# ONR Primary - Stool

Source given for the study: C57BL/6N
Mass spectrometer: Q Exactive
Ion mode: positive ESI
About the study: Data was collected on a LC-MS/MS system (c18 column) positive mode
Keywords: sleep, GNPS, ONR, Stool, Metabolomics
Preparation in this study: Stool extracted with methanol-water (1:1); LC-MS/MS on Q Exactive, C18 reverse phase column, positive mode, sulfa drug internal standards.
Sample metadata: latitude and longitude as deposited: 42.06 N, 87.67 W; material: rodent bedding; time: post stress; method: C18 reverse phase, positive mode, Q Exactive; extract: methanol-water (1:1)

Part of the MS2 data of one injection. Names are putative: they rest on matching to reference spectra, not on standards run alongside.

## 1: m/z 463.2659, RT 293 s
235.0072; 6 | 237.1107; 10 | 321.2033; 65 (C17H30NaO4+ (loss of C7H10O3)) | 389.2286; 22 (C21H34NaO5+ (loss of C3H6O2)) | 419.2775; 8 (C23H40NaO5+ (loss of CO2)) | 463.2675; 999 (precursor)
Ion formula C24H40NaO7+; adduct and structure open. (p = 0.93)

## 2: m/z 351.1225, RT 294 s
231.0802; 72 (C17H11O+ (loss of C4H8O4)) | 273.0906; 156 (C19H13O2+ (loss of C2H6O3)) | 276.0775; 116 (C18H12O3+•) | 290.0929; 127 (C19H14O3+•) | 291.1006; 194 (C19H15O3+ (loss of C2H4O2)) | 301.0853; 158 (C20H13O3+ (loss of CH6O2)) | 304.0725; 96 | 319.0960; 999 (C20H15O4+ (loss of CH4O)) | 320.1019; 238 | 351.1226; 227 (precursor)
Ion formula C21H19O5+; adduct and structure open. (p = 1.00)

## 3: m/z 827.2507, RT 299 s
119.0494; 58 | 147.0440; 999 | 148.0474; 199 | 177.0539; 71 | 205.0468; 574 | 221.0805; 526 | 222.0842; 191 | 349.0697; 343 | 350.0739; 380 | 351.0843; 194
Not annotated.

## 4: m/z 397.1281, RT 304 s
119.0490; 77 (C8H7O+) | 136.0493; 32 | 145.0284; 32 | 147.0441; 999 (C9H7O2+) | 177.0547; 74 (C10H9O3+) | 205.1206; 103 | 235.1305; 51 | 275.1976; 72 | 365.1024; 221 (C21H17O6+ (loss of CH4O)) | 397.1270; 167 (precursor)
Ion formula C22H21O7+; adduct and structure open. (p = 0.95)

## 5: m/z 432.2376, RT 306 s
69.0338; 49 (C4H5O+) | 93.0699; 33 | 105.0699; 999 (C8H9+) | 119.0492; 95 (C8H7O+) | 121.0648; 341 (C8H9O+) | 147.0442; 445 (C9H7O2+) | 147.0646; 32 | 148.0475; 31 | 335.2578; 37 | 405.0517; 33
Ion C24H34NO6+, likely [M+NH4]+ of C24H30O6; structure open. (p = 0.93)

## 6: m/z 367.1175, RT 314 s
147.0439; 225 (C9H7O2+) | 247.0745; 58 (C17H11O2+ (loss of C4H8O4)) | 261.0907; 130 (C18H13O2+ (loss of C3H6O4)) | 289.0855; 188 (C19H13O3+ (loss of C2H6O3)) | 292.0720; 68 | 307.0956; 195 (C19H15O4+ (loss of C2H4O2)) | 317.0802; 144 (C20H13O4+ (loss of CH6O2)) | 335.0909; 999 (C20H15O5+ (loss of CH4O)) | 336.0954; 130 | 367.1175; 123 (precursor)
Ion formula C21H19O6+; adduct and structure open. (p = 0.99)

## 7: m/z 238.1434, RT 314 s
67.0545; 54 (C5H7+ (loss of C8H13NO3)) | 81.0699; 174 (C6H9+ (loss of C7H11NO3)) | 95.0491; 124 (C6H7O+ (loss of C7H13NO2)) | 95.0854; 129 (C7H11+ (loss of C6H9NO3)) | 99.0439; 114 (C5H7O2+ (loss of C8H13NO)) | 123.1167; 123 (C9H15+ (loss of C4H5NO3)) | 155.0701; 66 (C8H11O3+ (loss of C5H9N)) | 197.1170; 999 (C11H17O3+ (loss of C2H3N)) | 198.1202; 47 | 215.1278; 42
Ion formula C13H20NO3+; adduct and structure open. This ion alone may not settle the call. (p = 0.96)

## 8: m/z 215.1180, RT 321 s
81.0699; 28 (C6H9+ (loss of C7H6N2O)) | 107.0604; 221 (C6H7N2+ (loss of C7H8O)) | 109.0758; 52 (C6H9N2+ (loss of C7H6O)) | 125.0707; 101 (C6H9N2O+ (loss of C7H6)) | 131.0852; 22 | 137.0708; 662 (C7H9N2O+ (loss of C6H6)) | 151.9377; 47 | 159.1166; 23 | 197.1171; 41 | 215.1179; 999 (precursor)
Ion C13H15N2O+, likely [M+H]+ of C13H14N2O; structure open. (p = 0.95)

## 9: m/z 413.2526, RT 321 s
67.0544; 782 (C5H7+) | 69.0703; 91 (C5H9+) | 81.0700; 999 (C6H9+) | 93.0698; 97 (C7H9+) | 95.0856; 881 (C7H11+) | 109.1013; 258 (C8H13+) | 123.1168; 110 (C9H15+) | 137.1324; 150 (C10H17+) | 147.0444; 100 (C9H7O2+) | 279.2322; 244 (C18H31O2+ (loss of C4H6O5))
Ion C22H37O7+, likely [M+H]+ of C22H36O7; structure open. (p = 0.94)

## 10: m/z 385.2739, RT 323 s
81.0700; 478 (C6H9+) | 93.0697; 374 (C7H9+) | 95.0855; 574 (C7H11+) | 107.0854; 619 (C8H11+) | 109.1011; 467 (C8H13+) | 121.1011; 429 (C9H13+) | 135.1168; 321 (C10H15+) | 147.1164; 296 (C11H15+) | 367.2630; 396 (C25H35O2+ (loss of H2O)) | 385.2736; 999 (precursor)
Level 2: terpestacin | C25H38O4 | [M+H-H2O]+ | CC1=CCC2(C)C(=O)C(O)=C(C(C)CO)C2CC=C(C)C(O)CCC(C)=CCC1. Class: Organic oxygen compounds > Organooxygen compounds.

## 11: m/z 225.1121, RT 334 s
57.0703; 205 (C4H9+ (loss of C8H8O4)) | 107.0855; 207 (C8H11+ (loss of C4H6O4)) | 123.0802; 296 (C8H11O+ (loss of C4H6O3)) | 133.1012; 219 (C10H13+ (loss of C2H4O4)) | 161.0961; 859 (C11H13O+ (loss of CH2O2 + H2O)) | 163.1116; 266 (C11H15O+ (loss of CH2O3)) | 165.0908; 409 (C10H13O2+ (loss of C2H4O2)) | 189.0907; 999 (C12H13O2+ (loss of 2 H2O)) | 207.1017; 917 (C12H15O3+ (loss of H2O)) | 225.1117; 501 (precursor)
Ion C12H17O4+, likely [M+H]+ of C12H16O4; structure open. (p = 0.72)

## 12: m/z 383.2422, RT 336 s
67.0545; 114 (C5H7+) | 71.0858; 311 (C5H11+) | 81.0701; 66 (C6H9+) | 97.1011; 95 (C7H13+) | 99.0805; 228 (C6H11O+) | 109.1010; 88 (C8H13+) | 125.0960; 96 (C8H13O+) | 193.1221; 999 (C12H17O2+ (loss of C9H18O4)) | 291.1948; 215 (C18H27O3+ (loss of C3H8O3)) | 383.2415; 326 (precursor)
Tentative composition C21H35O6+. (p = 0.78)
